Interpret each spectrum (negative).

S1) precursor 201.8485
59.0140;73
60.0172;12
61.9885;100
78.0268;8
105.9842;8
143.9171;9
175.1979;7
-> No annotation. Retention time: 6.6 min. Collision energy 77.

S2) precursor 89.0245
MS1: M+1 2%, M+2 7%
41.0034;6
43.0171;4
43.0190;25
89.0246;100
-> The ion is C3H5O3-. Class: Hydroxy acids and derivatives. Retention time: 6.5 min. Collision energy 77.
Fragment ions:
- 41.0034 C2HO- (loss of CH4O2)
- 43.0190 C2H3O- (loss of CH2O2)
- 89.0246 C3H5O3- precursor

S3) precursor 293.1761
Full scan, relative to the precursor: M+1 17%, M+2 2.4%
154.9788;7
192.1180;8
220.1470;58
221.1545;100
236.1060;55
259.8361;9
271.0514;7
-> Formula only (level 4): ion C17H25O4-; adduct uncertain. Retention time: 6.6 min. Collision energy 77.
Fragment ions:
- 220.1470 C14H20O2-•
- 221.1545 C14H21O2- (loss of C3H4O2)
- 236.1060 C13H16O4-•

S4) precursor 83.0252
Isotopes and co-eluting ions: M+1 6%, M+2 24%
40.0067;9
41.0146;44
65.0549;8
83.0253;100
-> The ion is C3H3N2O-. Retention time: 6.9 min. Collision energy 77.
Candidates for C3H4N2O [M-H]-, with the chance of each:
- 1,3-Dihydroimidazol-2-one, O=c1[nH]cc[nH]1: 0.28
- Cyanoacetamide, N#CCC(N)=O: 0.06
- 4H-1,3-oxazol-5-imine, N=C1CN=CO1: 0.05
- not listed: 0.61

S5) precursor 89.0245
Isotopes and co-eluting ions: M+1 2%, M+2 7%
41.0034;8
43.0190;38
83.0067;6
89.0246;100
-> The ion is C3H5O3-. Retention time: 6.5 min. Collision energy 77.
Fragment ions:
- 41.0034 C2HO- (loss of CH4O2)
- 43.0190 C2H3O- (loss of CH2O2)
- 89.0246 C3H5O3- precursor

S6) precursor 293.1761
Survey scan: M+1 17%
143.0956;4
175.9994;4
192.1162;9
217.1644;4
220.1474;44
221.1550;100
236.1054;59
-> The ion is best explained as C17H25O4-. Retention time: 6.9 min. Collision energy 77.
Fragment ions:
- 220.1474 C14H20O2-•
- 221.1550 C14H21O2- (loss of C3H4O2)
- 236.1054 C13H16O4-•

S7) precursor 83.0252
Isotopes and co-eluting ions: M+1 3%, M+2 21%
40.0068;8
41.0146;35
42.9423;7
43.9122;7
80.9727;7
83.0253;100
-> The ion is C3H3N2O-. Retention time: 6.7 min. Collision energy 77.
Candidates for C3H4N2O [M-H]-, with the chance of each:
- 1,3-Dihydroimidazol-2-one, O=c1[nH]cc[nH]1: 0.28
- 4H-1,3-oxazol-5-imine, N=C1CN=CO1: 0.05
- Cyanoacetamide, N#CCC(N)=O: 0.05
- not listed: 0.62

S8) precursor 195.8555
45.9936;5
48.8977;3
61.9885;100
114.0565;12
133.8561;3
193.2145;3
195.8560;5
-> Unassigned. Retention time: 7.1 min. Collision energy 77.

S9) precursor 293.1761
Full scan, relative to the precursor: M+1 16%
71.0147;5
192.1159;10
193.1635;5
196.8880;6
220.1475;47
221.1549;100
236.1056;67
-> Unassigned. Retention time: 6.7 min. Collision energy 77.

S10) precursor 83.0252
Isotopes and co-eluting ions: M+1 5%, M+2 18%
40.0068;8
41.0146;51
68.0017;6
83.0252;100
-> C3H3N2O-; most likely C3H4N2O as [M-H]-. No structure assigned. Retention time: 7.1 min. Collision energy 77.
Fragment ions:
- 68.0017 C2N2O-•
- 83.0252 C3H3N2O- precursor
Candidates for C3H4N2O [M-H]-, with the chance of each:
- N-cyanoacetamide, CC(=O)NC#N: 0.43
- not listed: 0.57

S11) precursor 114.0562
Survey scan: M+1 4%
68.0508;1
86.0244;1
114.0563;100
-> The ion is C5H8NO2-. Class: Carboxylic acids and derivatives. Retention time: 7.1 min. Collision energy 77.
Fragment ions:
- 68.0508 C4H6N- (loss of CH2O2)
- 86.0244 C3H4NO2- (loss of C2H4)
- 114.0563 C5H8NO2- precursor

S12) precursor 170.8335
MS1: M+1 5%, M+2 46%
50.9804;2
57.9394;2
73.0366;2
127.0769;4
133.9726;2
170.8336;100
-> No annotation. Retention time: 7.1 min. Collision energy 77.

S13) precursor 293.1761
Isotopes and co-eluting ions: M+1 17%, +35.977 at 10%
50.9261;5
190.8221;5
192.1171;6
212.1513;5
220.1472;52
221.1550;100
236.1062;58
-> Formula only (level 4): ion C17H25O4-; adduct uncertain. Retention time: 7.1 min. Collision energy 77.
Fragment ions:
- 220.1472 C14H20O2-•
- 221.1550 C14H21O2- (loss of C3H4O2)
- 236.1062 C13H16O4-•

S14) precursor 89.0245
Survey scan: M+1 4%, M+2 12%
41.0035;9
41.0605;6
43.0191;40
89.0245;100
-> The ion is C3H5O3-. Retention time: 6.8 min. Collision energy 77.
Fragment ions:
- 41.0035 C2HO- (loss of CH4O2)
- 43.0191 C2H3O- (loss of CH2O2)
- 89.0245 C3H5O3- precursor

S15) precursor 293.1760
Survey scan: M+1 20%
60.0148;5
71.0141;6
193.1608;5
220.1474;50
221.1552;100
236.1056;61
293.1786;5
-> Formula only (level 4): ion C17H25O4-; adduct uncertain. Retention time: 7.1 min. Collision energy 77.
Fragment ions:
- 71.0141 C3H3O2-
- 193.1608 C13H21O-
- 220.1474 C14H20O2-•
- 221.1552 C14H21O2- (loss of C3H4O2)
- 236.1056 C13H16O4-•
- 293.1786 C17H25O4- precursor

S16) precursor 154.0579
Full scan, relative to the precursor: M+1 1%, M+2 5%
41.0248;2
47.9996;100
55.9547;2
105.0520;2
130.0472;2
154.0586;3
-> Not annotated. Retention time: 6.6 min. Collision energy 77.

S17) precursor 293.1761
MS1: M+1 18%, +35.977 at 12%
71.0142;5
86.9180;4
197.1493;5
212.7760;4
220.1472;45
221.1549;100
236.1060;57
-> Formula only (level 4): ion C17H25O4-; adduct uncertain. Retention time: 7.3 min. Collision energy 77.
Fragment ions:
- 71.0142 C3H3O2-
- 220.1472 C14H20O2-•
- 221.1549 C14H21O2- (loss of C3H4O2)
- 236.1060 C13H16O4-•

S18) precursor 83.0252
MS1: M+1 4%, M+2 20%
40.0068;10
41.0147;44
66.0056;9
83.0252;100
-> The ion is C3H3N2O-. Retention time: 6.7 min. Collision energy 77.
Candidates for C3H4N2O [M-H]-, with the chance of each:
- 1,3-Dihydroimidazol-2-one, O=c1[nH]cc[nH]1: 0.28
- Cyanoacetamide, N#CCC(N)=O: 0.05
- 4H-1,3-oxazol-5-imine, N=C1CN=CO1: 0.05
- not listed: 0.62

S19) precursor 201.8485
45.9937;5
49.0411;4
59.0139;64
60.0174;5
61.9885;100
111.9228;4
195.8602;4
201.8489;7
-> No confident match or formula. Retention time: 6.5 min. Collision energy 77.

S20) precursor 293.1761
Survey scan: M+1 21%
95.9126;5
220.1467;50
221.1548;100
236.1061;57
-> C17H25O4-; most likely C17H26O4 as [M-H]-. No structure assigned. Retention time: 7.2 min. Collision energy 77.
Fragment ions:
- 220.1467 C14H20O2-•
- 221.1548 C14H21O2- (loss of C3H4O2)
- 236.1061 C13H16O4-•
Candidates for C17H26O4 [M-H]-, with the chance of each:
- CC(C)(C)C1=CC(O)(CCC(=O)O)C=C(C(C)(C)C)C1=O: 0.36
- CCOC(=O)C1=CC(O)(C(C)(C)C)C(=O)C(C(C)(C)C)=C1: 0.04
- (3,5-ditert-butyl-4-hydroxyphenyl) 3-hydroxypropanoate, CC(C)(C)c1cc(OC(=O)CCO)cc(C(C)(C)C)c1O: 0.04
- not listed: 0.56

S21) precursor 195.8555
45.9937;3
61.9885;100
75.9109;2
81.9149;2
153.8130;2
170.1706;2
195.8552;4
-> No annotation. Retention time: 6.6 min. Collision energy 77.

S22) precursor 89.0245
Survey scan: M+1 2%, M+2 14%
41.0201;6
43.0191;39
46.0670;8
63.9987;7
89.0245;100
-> The ion is C3H5O3-. Retention time: 7.1 min. Collision energy 77.
Fragment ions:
- 43.0191 C2H3O- (loss of CH2O2)
- 89.0245 C3H5O3- precursor

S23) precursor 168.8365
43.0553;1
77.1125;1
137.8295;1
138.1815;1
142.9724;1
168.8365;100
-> Not annotated. Retention time: 7.2 min. Collision energy 77.

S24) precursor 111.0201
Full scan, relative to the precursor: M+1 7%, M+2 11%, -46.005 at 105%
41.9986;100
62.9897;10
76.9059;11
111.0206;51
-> The ion is C4H3N2O2-. Retention time: 6.8 min. Collision energy 77.
Fragment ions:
- 41.9986 CNO- (loss of C3H3NO)
- 111.0206 C4H3N2O2- precursor

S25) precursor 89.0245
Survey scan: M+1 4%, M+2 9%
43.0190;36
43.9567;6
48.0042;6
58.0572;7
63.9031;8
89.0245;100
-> The ion is C3H5O3-. Retention time: 7.0 min. Collision energy 77.
Fragment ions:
- 43.0190 C2H3O- (loss of CH2O2)
- 89.0245 C3H5O3- precursor

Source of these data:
Source: Escherichia coli
Acquired on: Thermo Orbitrap Exploris 240
Preparation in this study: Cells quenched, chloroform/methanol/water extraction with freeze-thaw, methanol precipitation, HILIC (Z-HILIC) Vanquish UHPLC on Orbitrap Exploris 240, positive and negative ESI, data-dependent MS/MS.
Dose: 4x MIC
Material: bacterial cell pellet
Strain: clinical isolate
Time: 0 h
Dataset: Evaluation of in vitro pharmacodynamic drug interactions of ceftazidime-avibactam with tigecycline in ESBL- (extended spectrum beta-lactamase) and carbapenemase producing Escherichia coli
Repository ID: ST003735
